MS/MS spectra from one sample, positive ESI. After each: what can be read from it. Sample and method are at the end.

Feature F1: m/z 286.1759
strong (>30%): 70.0656 [C4H8N+] 215.1389 [C10H19N2O3+ loss of C3H5NO]
medium (5-30%): 84.0817 [C5H10N+] 85.0286 [C4H5O2+] 112.0863 [C5H10N3+ loss of C8H14O4] 129.1026 [C6H13N2O+ loss of C7H11NO3] 141.1023 [C7H13N2O+ loss of C6H11NO3] 169.1366 175.1175 216.1428
Which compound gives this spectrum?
Likely formula C13H23N3O4 ([M+H]+, ion C13H24N3O4+). Confidence 0.94. Retention time: 0.5 min.
Ranked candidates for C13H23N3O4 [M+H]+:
27% Ala-Pro-Val, CC(N)C(=O)N1CCCC1C(=O)NC(C(=O)O)C(C)C
73% not listed

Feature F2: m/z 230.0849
strong (>30%): 125.0055 [C6H5OS+ loss of C4H11NO2]
medium (5-30%): 81.0342 [C5H5O+ loss of C5H11NO2S] 111.0446 [C6H7O2+ loss of C4H9NOS] 126.0116 139.0216 [C7H7OS+ loss of C3H9NO2] 185.0268 [C8H9O3S+ loss of C2H7N]
Which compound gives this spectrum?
Composition C10H16NO3S+; not identified further. Confidence 0.91. Retention time: 0.5 min.

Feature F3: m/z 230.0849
strong (>30%): 125.0057 [C6H5OS+ loss of C4H11NO2]
medium (5-30%): 81.0341 [C5H5O+ loss of C5H11NO2S] 111.0441 [C6H7O2+ loss of C4H9NOS] 126.0119 139.0210 [C7H7OS+ loss of C3H9NO2] 185.0264 [C8H9O3S+ loss of C2H7N]
What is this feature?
Composition C10H16NO3S+; not identified further. Confidence 0.91. Retention time: 0.5 min.

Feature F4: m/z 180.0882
strong (>30%): 110.0351 [C4H4N3O+ loss of C3H6N2] 135.0303 [C5H3N4O+ loss of C2H7N] 180.0880 [C7H10N5O+ (precursor)]
medium (5-30%): 70.0656 [C4H8N+ loss of C3H2N4O] 84.0805 [C5H10N+ loss of C2N4O] 122.0590 137.0835 147.0535 [C6H5N5+•] 153.0406 163.0877
What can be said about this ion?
Likely formula C7H9N5O ([M+H]+, ion C7H10N5O+). Confidence 0.96. Retention time: 0.4 min.
Ranked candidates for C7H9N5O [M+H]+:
32% CN(C)c1nc2nc[nH]c2c(=O)[nH]1
68% not listed

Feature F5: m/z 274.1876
strong (>30%): 70.0659 [C4H8N+] 84.0810 [C5H10N+ loss of C6H14N4O3] 112.0870 [C5H10N3+ loss of C6H14N2O3] 114.0670 [C4H8N3O+ loss of C7H16N2O2] 175.1190 [C6H15N4O2+ loss of C5H9NO] 215.1385 [C10H19N2O3+ loss of CH5N3] 257.1606 [C11H21N4O3+ loss of NH3] 274.1869 [C11H24N5O3+ (precursor)]
medium (5-30%): 141.0659 [C6H9N2O2+ loss of C5H15N3O] 144.1021 [C7H14NO2+ loss of C4H10N4O]
What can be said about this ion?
Likely formula C11H23N5O3 ([M+H]+, ion C11H24N5O3+). Likely class: Carboxylic acids and derivatives. Confidence 0.98. Retention time: 0.3 min.
Ranked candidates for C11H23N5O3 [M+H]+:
24% Arg-Val, CC(C)C(NC(=O)C(N)CCCNC(=N)N)C(=O)O
76% not listed

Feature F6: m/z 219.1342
strong (>30%): 72.0827 86.0969 [C5H12N+ loss of C4H7NO4]
medium (5-30%): 69.0695 [C5H9+ loss of C4H10N2O4] 84.0808 [C5H10N+ loss of C4H9NO4] 110.0715 112.0823 120.0809 [C8H10N+ loss of CH9NO4] 123.0813 132.1031 [C6H14NO2+ loss of C3H5NO2] 173.1310
What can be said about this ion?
Likely formula C9H18N2O4 ([M+H]+, ion C9H19N2O4+). Likely class: Carboxylic acids and derivatives. Confidence 0.99. Retention time: 0.5 min.
Ranked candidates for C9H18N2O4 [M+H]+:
9% Ser-Ile, CCC(C)C(NC(=O)C(N)CO)C(=O)O
5% Serylleucine, CC(C)CC(NC(=O)C(N)CO)C(=O)O
86% not listed

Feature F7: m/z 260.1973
strong (>30%): 84.0812 [C5H10N+ loss of C7H16N2O3]
medium (5-30%): 85.0287 [C4H5O2+ loss of C8H21N3O] 85.0844 86.0966 [C5H12N+ loss of C7H14N2O3] 114.0657 [C4H8N3O+ loss of C8H18O2] 129.1030 [C6H13N2O+ loss of C6H13NO2] 130.0500 [C5H8NO3+ loss of C7H18N2] 130.0868 [C6H12NO2+ loss of C6H14N2O] 148.0513 176.0819
Annotation?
Likely formula C12H25N3O3 ([M+H]+, ion C12H26N3O3+). Confidence 0.92. Retention time: 0.3 min.
Ranked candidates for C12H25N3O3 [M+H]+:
7% H-Lys-Leu-OH, CC(C)CC(NC(=O)C(N)CCCCN)C(=O)O
3% Lysyl-Isoleucine, CCC(C)C(NC(=O)C(N)CCCCN)C(=O)O
90% not listed

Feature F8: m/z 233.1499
strong (>30%): 74.0605 [C3H8NO+ loss of C7H13NO3] 86.0969 [C5H12N+ loss of C5H9NO4] 125.0056 126.0096 127.0019 [C5H3O4+ loss of C5H18N2] 132.1027 [C6H14NO2+ loss of C4H7NO2]
medium (5-30%): 84.0455 [C4H6NO+ loss of C6H15NO3] 84.0812 [C5H10N+ loss of C5H11NO4] 111.0456 187.1446 [C9H19N2O2+ loss of CH2O2]
Which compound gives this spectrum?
Likely formula C10H20N2O4 ([M+H]+, ion C10H21N2O4+). Likely class: Carboxylic acids and derivatives. Confidence 0.99. Retention time: 0.5 min.
Ranked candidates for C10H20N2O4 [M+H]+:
7% Threonylleucine, CC(C)CC(NC(=O)C(N)C(C)O)C(=O)O
6% Thr-Ile, CCC(C)C(NC(=O)C(N)C(C)O)C(=O)O
87% not listed

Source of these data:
Species: Homo sapiens
MS platform: maXis
Extract: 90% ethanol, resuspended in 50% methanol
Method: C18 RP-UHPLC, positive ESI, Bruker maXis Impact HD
Material: feces (swab extract)
Project: feeding study
Repository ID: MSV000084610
